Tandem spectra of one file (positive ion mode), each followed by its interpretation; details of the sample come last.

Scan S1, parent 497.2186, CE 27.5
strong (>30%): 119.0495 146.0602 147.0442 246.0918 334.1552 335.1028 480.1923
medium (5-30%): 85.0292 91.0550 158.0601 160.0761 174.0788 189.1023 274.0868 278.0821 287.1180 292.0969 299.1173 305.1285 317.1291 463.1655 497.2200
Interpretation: The ion is C29H29N4O4+. Confidence 0.94.
Fragment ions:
  497.2200: C29H29N4O4+ (precursor)
  480.1923: C29H26N3O4+
  335.1028: C19H15N2O4+
  334.1552: C20H20N3O2+
  317.1291: C20H17N2O2+
  305.1285: C19H17N2O2+
  292.0969: C18H14NO3+
  287.1180: C19H15N2O+
  278.0821: C17H12NO3+
  274.0868: C18H12NO2+
  246.0918: C17H12NO+
  189.1023: C11H13N2O+
  174.0788: C10H10N2O+•
  160.0761: C10H10NO+
  158.0601: C10H8NO+
  147.0442: C9H7O2+
  146.0602: C9H8NO+
  119.0495: C8H7O+
  91.0550: C7H7+
  85.0292: C4H5O2+

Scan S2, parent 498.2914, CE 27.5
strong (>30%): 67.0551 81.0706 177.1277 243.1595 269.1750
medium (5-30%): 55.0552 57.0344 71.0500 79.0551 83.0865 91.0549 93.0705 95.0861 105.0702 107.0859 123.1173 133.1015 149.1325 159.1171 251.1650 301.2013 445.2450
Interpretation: C22H44NO11+; most likely C22H40O11 as [M+NH4]+. No structure assigned. Confidence 0.96.
Fragment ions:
  445.2450: C22H37O9+
  301.2013: C16H29O5+
  269.1750: C15H25O4+
  251.1650: C15H23O3+
  243.1595: C13H23O4+
  177.1277: C12H17O+
  159.1171: C12H15+
  149.1325: C11H17+
  133.1015: C10H13+
  123.1173: C9H15+
  107.0859: C8H11+
  105.0702: C8H9+
  95.0861: C7H11+
  93.0705: C7H9+
  91.0549: C7H7+
  83.0865: C6H11+
  81.0706: C6H9+
  79.0551: C6H7+
  71.0500: C4H7O+
  67.0551: C5H7+
  57.0344: C3H5O+
  55.0552: C4H7+

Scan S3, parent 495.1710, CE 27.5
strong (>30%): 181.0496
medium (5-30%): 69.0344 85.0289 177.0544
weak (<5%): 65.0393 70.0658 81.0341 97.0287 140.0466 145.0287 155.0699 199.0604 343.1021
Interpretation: C20H31O14+; most likely C20H30O14 as [M+H]+. No structure assigned. Likely class: Tannins. Confidence 0.96.
Fragment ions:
  343.1021: C15H19O9+
  181.0496: C9H9O4+
  177.0544: C10H9O3+
  155.0699: C8H11O3+
  85.0289: C4H5O2+
  69.0344: C4H5O+
  65.0393: C5H5+

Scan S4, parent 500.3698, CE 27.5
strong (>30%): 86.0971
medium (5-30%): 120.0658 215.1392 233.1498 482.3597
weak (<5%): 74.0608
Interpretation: C26H50N3O6+; most likely C26H49N3O6 as [M+H]+. No structure assigned. Confidence 0.97.
Structure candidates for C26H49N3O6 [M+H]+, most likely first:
  CCCCCCCCCCCCCC(=O)NCC(=O)NC(CC(C)C)C(=O)NC(C(=O)O)C(C)O (in silico) (13%)
  other (87%)
Fragment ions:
  482.3597: C26H48N3O5+
  233.1498: C10H21N2O4+
  215.1392: C10H19N2O3+
  120.0658: C4H10NO3+
  86.0971: C5H12N+
  74.0608: C3H8NO+

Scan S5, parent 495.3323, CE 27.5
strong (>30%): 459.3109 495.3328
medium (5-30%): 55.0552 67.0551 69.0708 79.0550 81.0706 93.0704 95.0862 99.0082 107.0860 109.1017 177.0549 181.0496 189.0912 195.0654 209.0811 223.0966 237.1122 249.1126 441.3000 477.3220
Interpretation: The ion is C28H47O7+. Confidence 0.98.
Fragment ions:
  495.3328: C28H47O7+ (precursor)
  477.3220: C28H45O6+
  459.3109: C28H43O5+
  441.3000: C28H41O4+
  249.1126: C14H17O4+
  237.1122: C13H17O4+
  223.0966: C12H15O4+
  209.0811: C11H13O4+
  195.0654: C10H11O4+
  189.0912: C12H13O2+
  181.0496: C9H9O4+
  177.0549: C10H9O3+
  109.1017: C8H13+
  107.0860: C8H11+
  99.0082: C4H3O3+
  95.0862: C7H11+
  93.0704: C7H9+
  81.0706: C6H9+
  79.0550: C6H7+
  69.0708: C5H9+
  67.0551: C5H7+
  55.0552: C4H7+

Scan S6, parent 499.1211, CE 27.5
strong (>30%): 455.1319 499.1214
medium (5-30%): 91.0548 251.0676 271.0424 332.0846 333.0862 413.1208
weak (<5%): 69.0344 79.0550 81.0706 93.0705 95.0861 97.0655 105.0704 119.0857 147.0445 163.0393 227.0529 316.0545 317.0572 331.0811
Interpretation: C23H24NaO11+; most likely C23H24O11 as [M+Na]+. No structure assigned. Confidence 0.98.
Fragment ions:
  499.1214: C23H24NaO11+ (precursor)
  455.1319: C22H24NaO9+
  413.1208: C20H22NaO8+
  331.0811: C17H15O7+
  271.0424: C9H12NaO8+
  251.0676: C14H12NaO3+
  227.0529: C8H12NaO6+
  163.0393: C9H7O3+
  147.0445: C9H7O2+
  119.0857: C9H11+
  105.0704: C8H9+
  97.0655: C6H9O+
  95.0861: C7H11+
  93.0705: C7H9+
  91.0548: C7H7+
  81.0706: C6H9+

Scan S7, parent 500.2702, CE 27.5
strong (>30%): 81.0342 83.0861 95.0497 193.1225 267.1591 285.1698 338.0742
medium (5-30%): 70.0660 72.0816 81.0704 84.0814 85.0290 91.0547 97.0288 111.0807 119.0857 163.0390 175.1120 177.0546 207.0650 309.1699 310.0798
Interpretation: The ion is C21H42NO12+. Confidence 0.93.
Fragment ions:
  267.1591: C15H23O4+
  207.0650: C11H11O4+
  193.1225: C12H17O2+
  177.0546: C10H9O3+
  175.1120: C12H15O+
  163.0390: C9H7O3+
  119.0857: C9H11+
  111.0807: C7H11O+
  97.0288: C5H5O2+
  95.0497: C6H7O+
  91.0547: C7H7+
  85.0290: C4H5O2+
  83.0861: C6H11+
  81.0704: C6H9+
  81.0342: C5H5O+

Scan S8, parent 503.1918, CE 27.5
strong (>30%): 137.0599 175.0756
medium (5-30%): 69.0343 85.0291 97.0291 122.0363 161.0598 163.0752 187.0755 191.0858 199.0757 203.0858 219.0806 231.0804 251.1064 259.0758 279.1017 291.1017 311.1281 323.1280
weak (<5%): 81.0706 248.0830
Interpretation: The ion is C26H31O10+. Confidence 1.00.
Fragment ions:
  323.1280: C20H19O4+
  311.1281: C19H19O4+
  291.1017: C19H15O3+
  279.1017: C18H15O3+
  259.0758: C18H11O2+
  251.1064: C17H15O2+
  231.0804: C17H11O+
  219.0806: C16H11O+
  203.0858: C16H11+
  199.0757: C13H11O2+
  191.0858: C15H11+
  187.0755: C12H11O2+
  175.0756: C11H11O2+
  163.0752: C10H11O2+
  161.0598: C10H9O2+
  137.0599: C8H9O2+
  97.0291: C5H5O2+
  85.0291: C4H5O2+
  81.0706: C6H9+
  69.0343: C4H5O+

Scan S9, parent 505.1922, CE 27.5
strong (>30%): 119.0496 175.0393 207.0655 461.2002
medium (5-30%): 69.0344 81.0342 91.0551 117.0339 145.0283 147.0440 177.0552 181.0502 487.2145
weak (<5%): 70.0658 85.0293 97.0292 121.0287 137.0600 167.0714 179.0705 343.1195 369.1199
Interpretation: C22H33O13+; most likely C22H32O13 as [M+H]+. No structure assigned. Likely class: Fatty Acyls. Confidence 0.96.
Structure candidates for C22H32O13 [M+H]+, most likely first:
  COc1cc(C=CC(=O)OCC2OC(OCC(O)C(C)(O)CO)C(O)C(O)C2O)cc(OC)c1O (13%)
  COc1cc(C=CC(=O)OCC2OC(OCC(C)(O)C(O)CO)C(O)C(O)C2O)cc(OC)c1O (5%)
  other (82%)
Fragment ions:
  207.0655: C11H11O4+
  181.0502: C9H9O4+
  177.0552: C10H9O3+
  175.0393: C10H7O3+
  147.0440: C9H7O2+
  145.0283: C9H5O2+
  119.0496: C8H7O+
  117.0339: C8H5O+
  91.0551: C7H7+
  85.0293: C4H5O2+
  81.0342: C5H5O+
  69.0344: C4H5O+

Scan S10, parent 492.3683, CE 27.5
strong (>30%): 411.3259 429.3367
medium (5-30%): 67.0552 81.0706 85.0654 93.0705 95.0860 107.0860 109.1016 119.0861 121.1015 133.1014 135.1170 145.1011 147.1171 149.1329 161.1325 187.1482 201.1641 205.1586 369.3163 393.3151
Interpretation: The ion is C29H50NO5+. Confidence 1.00.
Fragment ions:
  429.3367: C28H45O3+
  411.3259: C28H43O2+
  393.3151: C28H41O+
  369.3163: C26H41O+
  205.1586: C14H21O+
  201.1641: C15H21+
  187.1482: C14H19+
  161.1325: C12H17+
  149.1329: C11H17+
  147.1171: C11H15+
  145.1011: C11H13+
  135.1170: C10H15+
  133.1014: C10H13+
  121.1015: C9H13+
  119.0861: C9H11+
  109.1016: C8H13+
  107.0860: C8H11+
  95.0860: C7H11+
  93.0705: C7H9+
  85.0654: C5H9O+
  81.0706: C6H9+
  67.0552: C5H7+

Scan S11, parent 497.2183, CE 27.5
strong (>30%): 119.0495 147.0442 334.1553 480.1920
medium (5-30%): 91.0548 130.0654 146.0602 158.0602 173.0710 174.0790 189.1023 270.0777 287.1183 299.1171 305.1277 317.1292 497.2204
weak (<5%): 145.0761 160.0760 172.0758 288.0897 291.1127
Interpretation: The ion is C29H29N4O4+. Confidence 0.94.
Fragment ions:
  497.2204: C29H29N4O4+ (precursor)
  480.1920: C29H26N3O4+
  334.1553: C20H20N3O2+
  317.1292: C20H17N2O2+
  291.1127: C18H15N2O2+
  287.1183: C19H15N2O+
  189.1023: C11H13N2O+
  173.0710: C10H9N2O+
  158.0602: C10H8NO+
  147.0442: C9H7O2+
  146.0602: C9H8NO+
  130.0654: C9H8N+
  119.0495: C8H7O+
  91.0548: C7H7+

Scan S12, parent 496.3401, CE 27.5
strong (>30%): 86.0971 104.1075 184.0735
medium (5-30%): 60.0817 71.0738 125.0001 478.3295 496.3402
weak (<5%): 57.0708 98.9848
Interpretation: Lipid: LPC 16:0 (C24H50NO7P, [M+H]+).
Fragment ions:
  496.3402: C24H51NO7P+ (precursor)
  478.3295: C24H49NO6P+
  184.0735: C5H15NO4P+
  125.0001: C2H6O4P+
  104.1075: C5H14NO+
  86.0971: C5H12N+
  60.0817: C3H10N+

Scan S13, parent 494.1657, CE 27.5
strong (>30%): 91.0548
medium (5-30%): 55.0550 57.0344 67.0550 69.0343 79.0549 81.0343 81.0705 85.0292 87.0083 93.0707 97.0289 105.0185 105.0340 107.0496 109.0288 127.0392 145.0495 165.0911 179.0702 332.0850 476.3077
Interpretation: C23H28NO11+; most likely C23H24O11 as [M+NH4]+. No structure assigned. Confidence 0.98.
Fragment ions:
  179.0702: C10H11O3+
  165.0911: C10H13O2+
  145.0495: C6H9O4+
  127.0392: C6H7O3+
  109.0288: C6H5O2+
  107.0496: C7H7O+
  105.0340: C7H5O+
  105.0185: C3H5O4+
  97.0289: C5H5O2+
  93.0707: C7H9+
  91.0548: C7H7+
  87.0083: C3H3O3+
  85.0292: C4H5O2+
  81.0705: C6H9+
  81.0343: C5H5O+
  79.0549: C6H7+
  69.0343: C4H5O+
  67.0550: C5H7+
  57.0344: C3H5O+
  55.0550: C4H7+

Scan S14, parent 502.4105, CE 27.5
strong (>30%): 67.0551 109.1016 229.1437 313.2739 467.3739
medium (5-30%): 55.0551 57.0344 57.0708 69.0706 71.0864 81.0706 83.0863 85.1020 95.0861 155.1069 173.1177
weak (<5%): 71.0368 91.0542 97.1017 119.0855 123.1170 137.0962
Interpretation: Best ion formula, uncertain: C28H56NO6+.
Fragment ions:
  467.3739: C28H51O5+
  313.2739: C19H37O3+
  229.1437: C12H21O4+
  173.1177: C9H17O3+
  155.1069: C9H15O2+
  119.0855: C9H11+
  109.1016: C8H13+
  95.0861: C7H11+
  85.1020: C6H13+
  83.0863: C6H11+
  81.0706: C6H9+
  71.0864: C5H11+
  69.0706: C5H9+
  67.0551: C5H7+
  57.0708: C4H9+
  57.0344: C3H5O+
  55.0551: C4H7+

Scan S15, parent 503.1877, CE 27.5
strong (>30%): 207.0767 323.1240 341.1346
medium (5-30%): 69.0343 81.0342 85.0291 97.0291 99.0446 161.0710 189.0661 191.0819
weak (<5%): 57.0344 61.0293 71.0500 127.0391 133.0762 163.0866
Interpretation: C21H31N2O12+; most likely C21H30N2O12 as [M+H]+. No structure assigned. Confidence 0.92.
Fragment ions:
  341.1346: C15H21N2O7+
  323.1240: C15H19N2O6+
  207.0767: C10H11N2O3+
  191.0819: C10H11N2O2+
  189.0661: C10H9N2O2+
  163.0866: C9H11N2O+
  161.0710: C9H9N2O+
  99.0446: C5H7O2+
  97.0291: C5H5O2+
  85.0291: C4H5O2+
  81.0342: C5H5O+
  71.0500: C4H7O+
  69.0343: C4H5O+

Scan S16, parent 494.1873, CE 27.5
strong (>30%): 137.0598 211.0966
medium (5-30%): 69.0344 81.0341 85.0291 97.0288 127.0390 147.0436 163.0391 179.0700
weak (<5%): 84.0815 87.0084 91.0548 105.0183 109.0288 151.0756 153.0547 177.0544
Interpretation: C20H32NO13+; most likely C20H28O13 as [M+NH4]+. No structure assigned. Confidence 0.98.
Fragment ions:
  211.0966: C11H15O4+
  179.0700: C10H11O3+
  163.0391: C9H7O3+
  151.0756: C9H11O2+
  147.0436: C9H7O2+
  137.0598: C8H9O2+
  127.0390: C6H7O3+
  109.0288: C6H5O2+
  105.0183: C3H5O4+
  97.0288: C5H5O2+
  85.0291: C4H5O2+
  81.0341: C5H5O+
  69.0344: C4H5O+

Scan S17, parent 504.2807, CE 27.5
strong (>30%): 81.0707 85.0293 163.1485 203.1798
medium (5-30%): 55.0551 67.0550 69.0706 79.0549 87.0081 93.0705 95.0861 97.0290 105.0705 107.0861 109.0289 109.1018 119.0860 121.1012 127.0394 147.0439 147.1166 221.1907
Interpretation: C24H42NO10+; most likely C24H38O10 as [M+NH4]+. No structure assigned. Likely class: Prenol lipids. Confidence 0.92.
Fragment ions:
  221.1907: C15H25O+
  203.1798: C15H23+
  163.1485: C12H19+
  147.1166: C11H15+
  147.0439: C9H7O2+
  127.0394: C6H7O3+
  121.1012: C9H13+
  119.0860: C9H11+
  109.1018: C8H13+
  109.0289: C6H5O2+
  107.0861: C8H11+
  105.0705: C8H9+
  97.0290: C5H5O2+
  95.0861: C7H11+
  93.0705: C7H9+
  87.0081: C3H3O3+
  85.0293: C4H5O2+
  81.0707: C6H9+
  79.0549: C6H7+
  69.0706: C5H9+
  67.0550: C5H7+
  55.0551: C4H7+

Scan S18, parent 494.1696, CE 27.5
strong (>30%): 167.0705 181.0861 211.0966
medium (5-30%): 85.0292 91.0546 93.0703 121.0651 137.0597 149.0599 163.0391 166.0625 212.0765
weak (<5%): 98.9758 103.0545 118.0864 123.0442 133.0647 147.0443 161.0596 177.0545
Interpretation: C20H32NO11S+ fits the precursor and fragments; [M+NH4]+ of C20H28O11S. Structure not assigned.
Fragment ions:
  212.0765: C6H14NO7+
  211.0966: C11H15O4+
  181.0861: C10H13O3+
  167.0705: C9H11O3+
  163.0391: C9H7O3+
  161.0596: C10H9O2+
  149.0599: C9H9O2+
  137.0597: C8H9O2+
  121.0651: C8H9O+
  103.0545: C8H7+
  93.0703: C7H9+
  91.0546: C7H7+
  85.0292: C4H5O2+

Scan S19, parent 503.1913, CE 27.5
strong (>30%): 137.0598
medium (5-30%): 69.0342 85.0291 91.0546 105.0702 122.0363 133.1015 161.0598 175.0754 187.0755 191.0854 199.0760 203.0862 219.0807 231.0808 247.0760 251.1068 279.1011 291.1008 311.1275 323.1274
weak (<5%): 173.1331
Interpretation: The ion is C26H31O10+. Likely class: 2-arylbenzofuran flavonoids. Confidence 1.00.
Fragment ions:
  311.1275: C19H19O4+
  279.1011: C18H15O3+
  251.1068: C17H15O2+
  247.0760: C17H11O2+
  231.0808: C17H11O+
  219.0807: C16H11O+
  203.0862: C16H11+
  199.0760: C13H11O2+
  191.0854: C15H11+
  187.0755: C12H11O2+
  175.0754: C11H11O2+
  173.1331: C13H17+
  161.0598: C10H9O2+
  137.0598: C8H9O2+
  133.1015: C10H13+
  105.0702: C8H9+
  91.0546: C7H7+
  85.0291: C4H5O2+
  69.0342: C4H5O+

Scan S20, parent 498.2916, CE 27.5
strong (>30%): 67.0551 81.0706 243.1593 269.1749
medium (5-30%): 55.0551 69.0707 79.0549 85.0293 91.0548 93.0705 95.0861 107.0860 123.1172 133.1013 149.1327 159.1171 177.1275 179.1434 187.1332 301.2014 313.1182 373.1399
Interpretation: C22H44NO11+; most likely C22H40O11 as [M+NH4]+. No structure assigned. Confidence 0.96.
Fragment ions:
  301.2014: C16H29O5+
  269.1749: C15H25O4+
  243.1593: C13H23O4+
  187.1332: C10H19O3+
  179.1434: C12H19O+
  177.1275: C12H17O+
  159.1171: C12H15+
  149.1327: C11H17+
  133.1013: C10H13+
  123.1172: C9H15+
  107.0860: C8H11+
  95.0861: C7H11+
  93.0705: C7H9+
  91.0548: C7H7+
  85.0293: C4H5O2+
  81.0706: C6H9+
  79.0549: C6H7+
  69.0707: C5H9+
  67.0551: C5H7+
  55.0551: C4H7+

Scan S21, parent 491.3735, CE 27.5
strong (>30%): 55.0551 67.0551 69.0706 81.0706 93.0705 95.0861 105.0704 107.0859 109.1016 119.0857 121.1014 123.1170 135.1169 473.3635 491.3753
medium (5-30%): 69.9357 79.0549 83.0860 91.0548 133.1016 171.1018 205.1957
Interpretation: The ion is C30H51O5+. Confidence 0.98.
Fragment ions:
  491.3753: C30H51O5+ (precursor)
  473.3635: C30H49O4+
  205.1957: C15H25+
  171.1018: C9H15O3+
  135.1169: C10H15+
  133.1016: C10H13+
  123.1170: C9H15+
  121.1014: C9H13+
  119.0857: C9H11+
  109.1016: C8H13+
  107.0859: C8H11+
  105.0704: C8H9+
  95.0861: C7H11+
  93.0705: C7H9+
  91.0548: C7H7+
  83.0860: C6H11+
  81.0706: C6H9+
  79.0549: C6H7+
  69.0706: C5H9+
  67.0551: C5H7+
  55.0551: C4H7+

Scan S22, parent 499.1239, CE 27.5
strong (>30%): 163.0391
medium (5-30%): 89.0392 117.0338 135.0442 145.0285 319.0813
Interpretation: Isochlorogenic acid A, C25H24O12, [M+H-H2O]+, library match (level 2). SMILES O=C(C=Cc1ccc(O)c(O)c1)OC1CC(O)(C(=O)O)CC(OC(=O)C=Cc2ccc(O)c(O)c2)C1O Could also be Cynarin (O=C(C=Cc1ccc(O)c(O)c1)OC1CC(OC(=O)C=Cc2ccc(O)c(O)c2)(C(=O)O)CC(O)C1O).
Fragment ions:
  319.0813: C16H15O7+
  163.0391: C9H7O3+
  145.0285: C9H5O2+
  135.0442: C8H7O2+
  117.0338: C8H5O+
  89.0392: C7H5+

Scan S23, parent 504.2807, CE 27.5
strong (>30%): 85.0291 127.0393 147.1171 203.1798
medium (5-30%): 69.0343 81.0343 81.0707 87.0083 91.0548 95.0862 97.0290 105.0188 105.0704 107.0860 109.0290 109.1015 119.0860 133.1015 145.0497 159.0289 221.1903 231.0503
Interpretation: C24H42NO10+; most likely C24H38O10 as [M+NH4]+. No structure assigned. Likely class: Prenol lipids. Confidence 0.98.
Fragment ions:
  231.0503: C9H11O7+
  221.1903: C15H25O+
  203.1798: C15H23+
  159.0289: C6H7O5+
  147.1171: C11H15+
  145.0497: C6H9O4+
  133.1015: C10H13+
  127.0393: C6H7O3+
  119.0860: C9H11+
  109.1015: C8H13+
  109.0290: C6H5O2+
  107.0860: C8H11+
  105.0704: C8H9+
  105.0188: C3H5O4+
  97.0290: C5H5O2+
  95.0862: C7H11+
  91.0548: C7H7+
  87.0083: C3H3O3+
  85.0291: C4H5O2+
  81.0707: C6H9+
  81.0343: C5H5O+
  69.0343: C4H5O+

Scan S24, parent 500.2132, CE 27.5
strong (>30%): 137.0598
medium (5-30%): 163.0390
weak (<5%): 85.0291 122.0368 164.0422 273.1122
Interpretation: C23H34NO11+; most likely C23H30O11 as [M+NH4]+. No structure assigned. Confidence 0.96.
Structure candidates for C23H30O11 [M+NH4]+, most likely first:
  Hovetrichoside A, COc1cc(C(CO)C(OC2OC(CO)C(O)C(O)C2O)c2ccc(O)c(OC)c2)ccc1O (12%)
  COc1cc(C(CO)C(O)c2ccc(OC3OC(CO)C(O)C(O)C3O)c(OC)c2)ccc1O (11%)
  other (77%)
Fragment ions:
  163.0390: C9H7O3+
  137.0598: C8H9O2+

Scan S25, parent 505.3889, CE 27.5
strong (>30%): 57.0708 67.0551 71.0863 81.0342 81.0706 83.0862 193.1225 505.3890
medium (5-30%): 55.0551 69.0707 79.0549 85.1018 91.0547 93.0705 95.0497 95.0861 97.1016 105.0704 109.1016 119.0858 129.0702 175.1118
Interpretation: The ion is C31H53O5+. Confidence 0.97.
Fragment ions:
  505.3890: C31H53O5+ (precursor)
  193.1225: C12H17O2+
  175.1118: C12H15O+
  129.0702: C10H9+
  119.0858: C9H11+
  109.1016: C8H13+
  105.0704: C8H9+
  97.1016: C7H13+
  95.0861: C7H11+
  95.0497: C6H7O+
  93.0705: C7H9+
  91.0547: C7H7+
  85.1018: C6H13+
  83.0862: C6H11+
  81.0706: C6H9+
  81.0342: C5H5O+
  79.0549: C6H7+
  71.0863: C5H11+
  69.0707: C5H9+
  67.0551: C5H7+
  57.0708: C4H9+
  55.0551: C4H7+

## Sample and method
Species named by the depositors: Phyllostachys edulis
MS platform: Q Exactive
Data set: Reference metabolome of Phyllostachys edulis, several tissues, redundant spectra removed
